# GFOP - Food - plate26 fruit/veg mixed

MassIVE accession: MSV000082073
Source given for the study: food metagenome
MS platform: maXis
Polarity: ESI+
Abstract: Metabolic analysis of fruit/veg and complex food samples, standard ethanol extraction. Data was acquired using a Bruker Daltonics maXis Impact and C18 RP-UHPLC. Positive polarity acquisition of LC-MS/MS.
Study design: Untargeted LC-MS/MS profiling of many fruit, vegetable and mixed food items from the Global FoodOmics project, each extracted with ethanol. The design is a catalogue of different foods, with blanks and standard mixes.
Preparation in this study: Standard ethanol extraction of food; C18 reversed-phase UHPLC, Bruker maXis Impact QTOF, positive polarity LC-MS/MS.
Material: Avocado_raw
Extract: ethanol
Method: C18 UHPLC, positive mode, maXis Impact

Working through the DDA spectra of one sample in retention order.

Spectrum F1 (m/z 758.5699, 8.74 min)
184.0721/100 (C5H15NO4P+); 185.0754/6; 377.2655/17 (C23H37O4+); 378.2687/5; 403.2813/13 (C25H39O4+);
758.5699/10 (C42H81NO8P+ (precursor))
-> PC 34:2, C42H80NO8P, [M+H]+; phosphatidylcholine by its class-specific fragments.

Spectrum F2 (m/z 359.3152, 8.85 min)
67.0552/10; 81.0701/46 (C6H9+); 83.0855/13 (C6H11+); 95.0853/100 (C7H11+); 97.1009/18 (C7H13+);
109.1008/60 (C8H13+); 111.1159/10 (C8H15+); 123.1154/28 (C9H15+); 137.1314/11 (C10H17+); 281.2828/11 (C19H37O+ (loss of C2H6O3))
-> C21H43O4+; most likely C21H42O4 as [M+H]+. No structure assigned.
Candidates for C21H42O4 [M+H]+, with the chance of each: CCCCCCCCCCCCCCCC(O)CC(O)COC(C)=O (in silico), p=0.19; methyl 3,8-dihydroxyicosanoate, CCCCCCCCCCCCC(O)CCCCC(O)CC(=O)OC, p=0.03; not listed, p=0.78

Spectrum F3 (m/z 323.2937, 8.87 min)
67.0545/17 (C5H7+); 79.0547/12 (C6H7+); 81.0707/55; 83.0866/19; 95.0479/30 (C6H7O+);
95.0853/85 (C7H11+); 109.1003/53 (C8H13+); 113.0590/100 (C6H9O2+); 114.0617/12; 123.1166/17 (C9H15+)
-> Composition C21H39O2+; not identified further.

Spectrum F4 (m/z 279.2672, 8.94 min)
79.0542/33 (C6H7+); 81.0719/12; 83.0493/45 (C5H7O+); 91.0539/18 (C7H7+); 93.0696/29 (C7H9+);
95.0854/17 (C7H11+); 107.0855/19 (C8H11+); 121.0997/9 (C9H13+); 135.1162/11 (C10H15+); 279.2668/100 (C19H35O+ (precursor))
-> Composition C19H35O+; not identified further.

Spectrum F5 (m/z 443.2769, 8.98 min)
93.0687/3 (C7H9+); 95.0481/6 (C6H7O+); 109.0998/4 (C8H13+); 121.0999/5 (C9H13+); 135.1154/5 (C10H15+);
149.1314/3 (C11H17+); 301.2507/4; 383.2549/20; 384.2561/6; 443.2760/100 (C25H40NaO5+ (precursor))
-> C25H40NaO5+; most likely C25H40O5 as [M+Na]+. No structure assigned.

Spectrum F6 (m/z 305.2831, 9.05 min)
79.0544/23 (C6H7+); 81.0338/100 (C5H5O+); 91.0544/40 (C7H7+); 93.0695/29 (C7H9+); 95.0851/42 (C7H11+);
105.0696/39 (C8H9+); 119.0850/33 (C9H11+); 123.0801/24 (C8H11O+); 133.1001/34 (C10H13+); 305.2831/24 (C21H37O+ (precursor))
-> Composition C21H37O+; not identified further.

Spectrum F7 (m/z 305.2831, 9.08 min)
79.0542/25 (C6H7+); 81.0342/100 (C5H5O+); 81.0709/23; 91.0546/37 (C7H7+); 93.0698/30 (C7H9+);
95.0852/34 (C7H11+); 105.0694/46 (C8H9+); 119.0836/42; 133.1006/40 (C10H13+); 305.2823/32 (C21H37O+ (precursor))
-> Composition C21H37O+; not identified further.

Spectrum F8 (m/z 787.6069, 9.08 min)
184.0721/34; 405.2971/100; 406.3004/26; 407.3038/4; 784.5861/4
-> Unassigned.

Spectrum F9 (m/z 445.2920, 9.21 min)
81.0375/1; 83.0847/1 (C6H11+); 93.0707/2; 95.0859/2 (C7H11+); 121.1024/1;
133.1008/2 (C10H13+); 303.2653/3; 385.2691/13 (C23H38NaO3+ (loss of C2H4O2)); 386.2775/3; 445.2918/100 (C25H42NaO5+ (precursor))
-> C25H42NaO5+; most likely C25H42O5 as [M+Na]+. No structure assigned.

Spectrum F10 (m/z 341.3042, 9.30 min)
67.0542/7 (C5H7+); 79.0552/6; 81.0707/40; 83.0860/11 (C6H11+); 95.0855/100 (C7H11+);
97.1015/17 (C7H13+); 109.1004/51 (C8H13+); 123.1136/10; 137.1317/8 (C10H17+); 281.2857/8
-> Composition C21H41O3+; not identified further.

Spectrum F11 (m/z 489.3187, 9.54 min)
93.0686/3 (C7H9+); 95.0863/4; 107.0852/3 (C8H11+); 109.1003/3 (C8H13+); 121.0986/6;
135.1156/4 (C10H15+); 287.2709/3; 429.2978/31; 430.3029/11; 489.3187/100 (C27H46NaO6+ (precursor))
-> C27H46NaO6+; most likely C27H46O6 as [M+Na]+. No structure assigned.
Candidates for C27H46O6 [M+Na]+, with the chance of each: CC(=O)OCCC(CCCC1(C)C(C)CCC2(C)C(COC(C)=O)CCCC12)COC(C)=O (in silico), p=0.11; CC(=O)OCCC(C)CCC1(C)C(C)C(OC(C)=O)C(OC(C)=O)C2C(C)(C)CCCC21C (in silico), p=0.05; not listed, p=0.84

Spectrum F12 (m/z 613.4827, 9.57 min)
109.1002/10 (C8H13+); 121.1008/10 (C9H13+); 135.1161/12 (C10H15+); 147.1160/11 (C11H15+); 259.2050/15 (C18H27O+);
261.2191/22 (C18H29O+); 335.2573/47 (C21H35O3+); 337.2739/12 (C21H37O3+); 595.4725/15 (C39H63O4+ (loss of H2O)); 613.4825/100 (C39H65O5+ (precursor))
-> C39H65O5+; most likely C39H64O5 as [M+H]+. No structure assigned. Class: Glycerolipids.

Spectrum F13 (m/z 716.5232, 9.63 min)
95.0851/3; 239.2352/5 (C16H31O+); 263.2368/5 (C18H31O+); 306.2774/6 (C20H36NO+); 313.2733/5 (C19H37O3+);
337.2711/4; 575.5032/100 (C37H67O4+); 576.5081/40; 577.5150/29 (C37H69O4+); 578.5206/8
-> phosphatidylethanolamine; PE 34:2; C39H74NO8P; [M+H]+.

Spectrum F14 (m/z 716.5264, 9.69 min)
239.2347/5 (C16H31O+); 263.2339/6 (C18H31O+); 306.2770/4; 313.2738/4; 337.2728/4 (C21H37O3+);
575.5029/100 (C37H67O4+); 576.5072/39; 577.5159/26 (C37H69O4+); 578.5211/8; 713.5359/3
-> C39H75NO8P+; most likely C39H74NO8P as [M+H]+. No structure assigned. Class: Glycerophospholipids.

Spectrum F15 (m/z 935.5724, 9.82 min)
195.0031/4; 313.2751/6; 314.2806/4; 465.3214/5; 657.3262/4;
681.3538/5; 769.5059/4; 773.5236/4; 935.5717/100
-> No annotation.

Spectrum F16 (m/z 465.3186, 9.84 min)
81.0700/6 (C6H9+); 95.0845/7 (C7H11+); 109.0994/5 (C8H13+); 111.1174/2 (C8H15+); 123.1177/4;
263.2709/2; 323.2888/2 (C19H40NaO2+); 405.2974/32; 406.3012/8; 465.3182/100 (C25H46NaO6+ (precursor))
-> C25H46NaO6+; most likely C25H46O6 as [M+Na]+. No structure assigned.
Candidates for C25H46O6 [M+Na]+, with the chance of each: CCCCCCCCCCCCCCCCC(OC(C)=O)C(COC(C)=O)OC(C)=O (in silico), p=0.09; not listed, p=0.91

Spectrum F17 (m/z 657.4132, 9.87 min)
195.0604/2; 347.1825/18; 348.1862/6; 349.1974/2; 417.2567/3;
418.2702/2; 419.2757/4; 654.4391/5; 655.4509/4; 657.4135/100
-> Unassigned.

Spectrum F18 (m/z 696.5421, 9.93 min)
245.2249/6 (C18H29+); 250.2511/12 (C17H32N+); 262.2524/100 (C18H32N+); 263.2542/21; 280.2627/11 (C18H34NO+);
516.4793/20; 518.4905/7 (C34H64NO2+); 534.4885/6 (C34H64NO3+); 599.5043/7 (C39H67O4+ (loss of CH7NO4)); 696.5428/6 (C40H74NO8+ (precursor))
-> C40H74NO8+; most likely C40H73NO8 as [M+H]+. No structure assigned. Class: Sphingolipids.

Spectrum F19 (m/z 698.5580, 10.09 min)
262.2519/100 (C18H32N+); 263.2529/20; 280.2629/14 (C18H34NO+); 518.4935/19 (C34H64NO2+); 575.5032/21 (C37H67O4+);
577.5170/11 (C37H69O4+); 599.5013/17 (C39H67O4+ (loss of CH9NO4)); 601.5204/12; 695.5212/10; 696.5303/7
-> C40H76NO8+; most likely C40H75NO8 as [M+H]+. No structure assigned. Class: Sphingolipids.

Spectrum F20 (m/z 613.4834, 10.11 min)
109.1007/10 (C8H13+); 121.1003/10 (C9H13+); 135.1151/13 (C10H15+); 259.2052/11 (C18H27O+); 261.2200/24 (C18H29O+);
335.2574/38 (C21H35O3+); 336.2595/10; 337.2712/12 (C21H37O3+); 595.4725/17 (C39H63O4+ (loss of H2O)); 613.4832/100 (C39H65O5+ (precursor))
-> C39H65O5+; most likely C39H64O5 as [M+H]+. No structure assigned.

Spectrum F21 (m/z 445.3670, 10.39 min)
97.0994/10; 121.1003/12 (C9H13+); 135.1164/20 (C10H15+); 137.0586/20 (C8H9O2+); 139.0744/100 (C8H11O2+);
149.0948/10 (C10H13O+); 165.0540/20 (C9H9O3+); 165.0892/17 (C10H13O2+); 307.2986/15 (C21H39O+); 417.3782/26
-> Composition C29H49O3+; not identified further.

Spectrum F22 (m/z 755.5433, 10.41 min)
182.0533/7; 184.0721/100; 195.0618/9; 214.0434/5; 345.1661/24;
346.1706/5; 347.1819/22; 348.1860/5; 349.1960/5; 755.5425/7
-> No confident match or formula.

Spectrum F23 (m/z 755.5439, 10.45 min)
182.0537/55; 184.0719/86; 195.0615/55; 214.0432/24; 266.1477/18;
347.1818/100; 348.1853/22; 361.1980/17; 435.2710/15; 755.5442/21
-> No confident match or formula.

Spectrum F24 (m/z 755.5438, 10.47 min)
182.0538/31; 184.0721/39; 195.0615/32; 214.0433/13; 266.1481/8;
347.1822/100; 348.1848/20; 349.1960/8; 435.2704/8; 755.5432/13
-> Unknown.

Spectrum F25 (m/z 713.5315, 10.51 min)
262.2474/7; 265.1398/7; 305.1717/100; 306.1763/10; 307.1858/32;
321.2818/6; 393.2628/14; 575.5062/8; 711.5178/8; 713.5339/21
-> No annotation.

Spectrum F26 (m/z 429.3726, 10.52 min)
137.0944/6 (C9H13O+); 149.0951/13 (C10H13O+); 163.1106/15 (C11H15O+); 165.0896/100 (C10H13O2+); 166.0937/10;
177.0898/20 (C11H13O2+); 191.1052/19 (C12H15O2+); 205.1203/19 (C13H17O2+); 219.1369/10 (C14H19O2+); 429.3718/17 (C29H49O2+ (precursor))
-> Composition C29H49O2+; not identified further. Class: Prenol lipids.
Candidates, with the chance of each: Cc1c(C)c2c(c(C)c1O)C=CC(C)(CCCC(C)CCCC(C)CCCC(C)C)O2 as [M+H]+, p=0.12; Tocopherylquinone, CC1=C(C)C(=O)C(CCC(C)(O)CCCC(C)CCCC(C)CCCC(C)C)=C(C)C1=O as [M+H-H2O]+, p=0.09; Cc1c(C)c2c(c(C)c1O)CCC(C)(CCCC(C)CCCC(C)CCCC(C)(C)O)O2 as [M+H-H2O]+, p=0.04; 13-hydroxy-alpha-tocopherol, Cc1c(C)c2c(c(C)c1O)CCC(C)(CCCC(C)CCCC(C)CCCC(C)CO)O2 as [M+H-H2O]+, p=0.03; not listed, p=0.72

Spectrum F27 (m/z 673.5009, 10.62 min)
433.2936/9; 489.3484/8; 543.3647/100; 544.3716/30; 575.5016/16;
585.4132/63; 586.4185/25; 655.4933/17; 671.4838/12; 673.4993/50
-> Unknown.

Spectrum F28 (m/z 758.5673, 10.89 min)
184.0721/100 (C5H15NO4P+); 185.0763/7; 305.1735/3; 307.1471/6; 345.1679/3;
347.1813/33; 348.1839/7; 755.5361/5; 758.5690/10 (C42H81NO8P+ (precursor))
-> Fragments are those of a phosphatidylcholine. Mass fits PC 34:2, C42H80NO8P, as [M+H]+.

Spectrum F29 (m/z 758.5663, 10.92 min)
184.0718/100 (C5H15NO4P+); 185.0725/4; 307.1511/7 (C17H23O5+); 347.1817/59; 348.1877/12;
349.1938/8; 575.5035/3; 755.5432/10; 756.5576/5; 758.5670/9 (C42H81NO8P+ (precursor))
-> [M+H]+ of PC 34:2, C42H80NO8P (rule-based lipid annotation).

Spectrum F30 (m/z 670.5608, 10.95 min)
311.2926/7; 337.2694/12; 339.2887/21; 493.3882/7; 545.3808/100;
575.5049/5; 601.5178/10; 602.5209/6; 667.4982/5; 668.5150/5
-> Not annotated.
